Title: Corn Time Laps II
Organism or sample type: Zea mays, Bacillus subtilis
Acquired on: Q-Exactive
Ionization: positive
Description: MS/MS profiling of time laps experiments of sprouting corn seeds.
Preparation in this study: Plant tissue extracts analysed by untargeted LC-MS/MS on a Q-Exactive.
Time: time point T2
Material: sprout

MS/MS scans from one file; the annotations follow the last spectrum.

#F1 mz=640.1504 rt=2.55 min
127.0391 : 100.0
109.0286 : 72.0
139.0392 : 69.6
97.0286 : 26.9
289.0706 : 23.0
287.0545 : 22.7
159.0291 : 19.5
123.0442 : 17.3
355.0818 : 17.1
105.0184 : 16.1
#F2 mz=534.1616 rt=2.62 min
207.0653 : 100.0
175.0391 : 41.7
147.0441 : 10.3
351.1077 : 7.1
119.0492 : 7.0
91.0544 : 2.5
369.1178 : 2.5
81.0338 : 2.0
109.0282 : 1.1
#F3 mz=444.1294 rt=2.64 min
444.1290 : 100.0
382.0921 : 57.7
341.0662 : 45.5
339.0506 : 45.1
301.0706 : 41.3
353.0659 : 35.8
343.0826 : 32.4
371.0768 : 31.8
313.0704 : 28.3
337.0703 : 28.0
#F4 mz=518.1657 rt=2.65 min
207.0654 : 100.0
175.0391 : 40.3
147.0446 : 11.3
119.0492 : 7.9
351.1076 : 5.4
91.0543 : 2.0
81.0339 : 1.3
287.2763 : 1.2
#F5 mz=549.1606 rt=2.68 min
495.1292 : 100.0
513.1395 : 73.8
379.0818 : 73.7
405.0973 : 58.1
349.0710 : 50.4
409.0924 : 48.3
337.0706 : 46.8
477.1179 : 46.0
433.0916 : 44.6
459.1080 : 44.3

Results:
F1 (640.1504): Ion C27H30NO17+, likely [M+NH4]+ of C27H26O17; structure open. Confidence 0.74.
Structure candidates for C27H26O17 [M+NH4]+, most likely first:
- 0.30 O=C(O)CC(=O)OCC1OC(OC2=Cc3c(O)cc(O)cc3OC2c2ccc(O)c(O)c2)C(O)C(OC(=O)CC(=O)O)C1O
- 0.03 O=C(O)CC(=O)OCC1OC(OC2=Cc3c(O)cc(O)cc3OC2c2ccc(O)c(O)c2)C(OC(=O)CC(=O)O)C(O)C1O (in silico)
- 0.67 not listed
Peak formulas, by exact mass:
- 97.0286: C5H5O2+
- 105.0184: C3H5O4+
- 109.0286: C6H5O2+
- 123.0442: C7H7O2+
- 127.0391: C6H7O3+
- 139.0392: C7H7O3+
- 159.0291: C6H7O5+
- 287.0545: C15H11O6+
- 289.0706: C15H13O6+
- 355.0818: C19H15O7+
F2 (534.1616): Composition C25H28NO12+; not identified further.
Peak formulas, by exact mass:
- 119.0492: C8H7O+
- 147.0441: C9H7O2+
- 175.0391: C10H7O3+
- 207.0653: C11H11O4+
- 351.1077: C17H19O8+
F3 (444.1294): Composition C22H22NO9+; not identified further. Confidence 0.99.
Peak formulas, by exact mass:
- 301.0706: C16H13O6+
- 313.0704: C17H13O6+
- 337.0703: C19H13O6+
- 339.0506: C18H11O7+
- 341.0662: C18H13O7+
- 343.0826: C18H15O7+
- 353.0659: C19H13O7+
- 371.0768: C19H15O8+
- 382.0921: C20H16NO7+
- 444.1290: precursor
F4 (518.1657): Composition C25H28NO11+; not identified further. Likely class: Organooxygen compounds. Confidence 0.97.
Peak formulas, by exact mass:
- 119.0492: C8H7O+
- 147.0446: C9H7O2+
- 175.0391: C10H7O3+
- 207.0654: C11H11O4+
- 351.1076: C17H19O8+
F5 (549.1606): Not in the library, but it fragments like Isoviolanthin (CC1OC(c2c(O)c(C3OC(CO)C(O)C(O)C3O)c3oc(-c4ccc(O)cc4)cc(=O)c3c2O)C(O)C(O)C1O) offset by -30.0106 = -CH2O. Ion C26H29O13+, neutral C26H28O13. The scaffold is a hypothesis.
Peak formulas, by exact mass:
- 337.0706: C19H13O6+
- 405.0973: C23H17O7+
- 433.0916: C24H17O8+
- 459.1080: C26H19O8+
- 477.1179: C26H21O9+
- 495.1292: C26H23O10+
- 513.1395: C26H25O11+
